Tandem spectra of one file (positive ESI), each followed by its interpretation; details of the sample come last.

{"Id": "F1", "PrecursorMz": 288.1919, "PrecursorCharge": "1+", "peak_list": [[70.0655, 6, "C4H8N+"], [72.0448, 6, "C3H6NO+"], [74.0604, 41, "C3H8NO+"], [86.0966, 16, "C5H12N+"], [90.9766, 5], [100.0758, 5, "C5H10NO+"], [116.0709, 28, "C5H10NO2+"], [128.1073, 24, "C7H14NO+"], [140.0169, 7], [144.0659, 35, "C6H10NO3+"], [145.1339, 100, "C7H17N2O+"], [146.1373, 8], [244.0641, 5], [270.1815, 23, "C13H24N3O3+"]]}
ID: Ion C13H26N3O4+, likely [M+H]+ of C13H25N3O4; structure open. Retention 0.8 min.
Chance of each structure for C13H25N3O4 [M+H]+: CC(=O)NCCCCCNC(=O)C(NC(C)=O)C(C)O (in silico) (0.12); none of these (0.88)

{"Id": "F2", "PrecursorMz": 284.1720, "PrecursorCharge": "1+", "peak_list": [[84.0809, 32, "C5H10N+"], [86.0966, 29, "C5H12N+"], [126.0916, 24, "C7H12NO+"], [128.1073, 44, "C7H14NO+"], [182.1293, 16, "C9H16N3O+"], [183.1132, 17, "C9H15N2O2+"], [196.1450, 25, "C10H18N3O+"], [241.1295, 21, "C10H17N4O3+"], [241.1660, 59, "C11H21N4O2+"], [249.0869, 15], [266.1863, 17], [267.1453, 100, "C12H19N4O3+"], [268.1491, 14], [284.1719, 35, "C12H22N5O3+ (precursor)"]]}
ID: The ion is C12H22N5O3+. Retention 0.8 min.

{"Id": "F3", "PrecursorMz": 237.1237, "PrecursorCharge": "1+", "peak_list": [[84.0809, 13, "C5H10N+"], [138.0529, 19], [148.1124, 97, "C10H14N+"], [157.0497, 11], [158.0965, 18, "C11H12N+"], [161.0473, 15, "C9H7NO2+•"], [175.1233, 100, "C11H15N2+"], [176.0709, 14, "C10H10NO2+"], [176.1266, 16], [178.0502, 21, "C9H8NO3+"], [192.0771, 25], [209.1038, 11], [220.0607, 15], [237.1241, 23, "C12H17N2O3+ (precursor)"]]}
ID: The ion is C12H17N2O3+. Retention 0.8 min.

{"Id": "F4", "PrecursorMz": 244.2022, "PrecursorCharge": "1+", "peak_list": [[72.0811, 100, "C4H10N+"], [86.0966, 31, "C5H12N+"], [89.1074, 48, "C4H13N2+"], [100.1122, 8, "C6H14N+"], [114.0916, 7, "C6H12NO+"], [128.1073, 77, "C7H14NO+"], [129.1107, 5], [131.1183, 18, "C6H15N2O+"], [156.1022, 5, "C8H14NO2+"], [185.0126, 12], [185.1290, 5, "C9H17N2O2+"], [203.0232, 28], [227.1389, 6], [244.2022, 45, "C12H26N3O2+ (precursor)"]]}
ID: Ion C12H26N3O2+, likely [M+H]+ of C12H25N3O2; structure open. Class: Carboxylic acids and derivatives. Retention 0.9 min.
Chance of each structure for C12H25N3O2 [M+H]+: CC(=O)NC(CC(C)C)C(=O)NCCCCN (in silico) (0.12); CCC(C)C(NC(C)=O)C(=O)NCCCCN (in silico) (0.06); none of these (0.82)

{"Id": "F5", "PrecursorMz": 195.1136, "PrecursorCharge": "1+", "peak_list": [[70.0655, 44, "C4H8N+"], [71.0689, 2], [89.0599, 7], [98.0602, 11, "C5H8NO+"], [112.0872, 4], [195.1135, 100, "C10H15N2O2+ (precursor)"]]}
ID: Ion C10H15N2O2+, likely [M+H]+ of C10H14N2O2; structure open. Class: Carboxylic acids and derivatives. Retention 0.9 min.
Chance of each structure for C10H14N2O2 [M+H]+: O=C1C2CCCN2C(=O)C2CCCN12 (0.50); C=CCC1NC(=O)C2CCCN2C1=O (0.04); O=C1NC2(CCC2)C(=O)N2CCCC12 (0.03); none of these (0.43)

{"Id": "F6", "PrecursorMz": 245.1500, "PrecursorCharge": "1+", "peak_list": [[69.0702, 5, "C5H9+"], [72.0447, 11, "C3H6NO+"], [86.0966, 44, "C5H12N+"], [100.0394, 10, "C4H6NO2+"], [128.1073, 100, "C7H14NO+"], [129.1108, 7], [145.1339, 16, "C7H17N2O+"], [168.1021, 20, "C9H14NO2+"], [185.1290, 61, "C9H17N2O2+"], [186.1132, 7, "C9H16NO3+"], [186.1323, 7], [227.1393, 81, "C11H19N2O3+"], [228.1429, 12], [245.1498, 15, "C11H21N2O4+ (precursor)"]]}
ID: Ion C11H21N2O4+, likely [M+H]+ of C11H20N2O4; structure open. Class: Fatty Acyls. Retention 1.0 min.
Chance of each structure for C11H20N2O4 [M+H]+: CC(=O)NCCCCCNC(=O)CCC(=O)O (in silico) (0.22); none of these (0.78)

{"Id": "F7", "PrecursorMz": 205.0976, "PrecursorCharge": "1+", "peak_list": [[118.0653, 7, "C8H8N+"], [132.0811, 4, "C9H10N+"], [144.0811, 12, "C10H10N+"], [146.0603, 76, "C9H8NO+"], [147.0636, 7], [159.0918, 9, "C10H11N2+"], [188.0710, 100, "C11H10NO2+"], [189.0743, 12]]}
ID: [M+H]+, C11H12N2O2, NC(Cc1c[nH]c2ccccc12)C(=O)O, Tryptophan [level 2] The isomer O=C(O)CNCc1c[nH]c2ccccc12 fits about as well. (Indoles and derivatives). Retention 1.1 min.

{"Id": "F8", "PrecursorMz": 260.1606, "PrecursorCharge": "1+", "peak_list": [[72.0447, 20, "C3H6NO+"], [86.0966, 9, "C5H12N+"], [112.0759, 11, "C6H10NO+"], [128.1073, 6, "C7H14NO+"], [129.1026, 29, "C6H13N2O+"], [145.1339, 5, "C7H17N2O+"], [171.1131, 78, "C8H15N2O2+"], [172.1164, 6], [183.1133, 18, "C9H15N2O2+"], [200.1399, 34, "C9H18N3O2+"], [216.0328, 8], [218.1501, 17, "C9H20N3O3+"], [242.1501, 100, "C11H20N3O3+"], [243.1540, 12]]}
ID: The ion is C11H22N3O4+. Class: Carboxylic acids and derivatives. Retention 1.1 min.

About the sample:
Source: Homo sapiens
Instrument: Q Exactive
Study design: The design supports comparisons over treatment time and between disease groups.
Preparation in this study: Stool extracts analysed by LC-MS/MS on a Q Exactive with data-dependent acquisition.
This injection: time: week 2; clinical group: Crohn's disease; material: feces
Project: Untargeted Metabolomics Samples UCSD
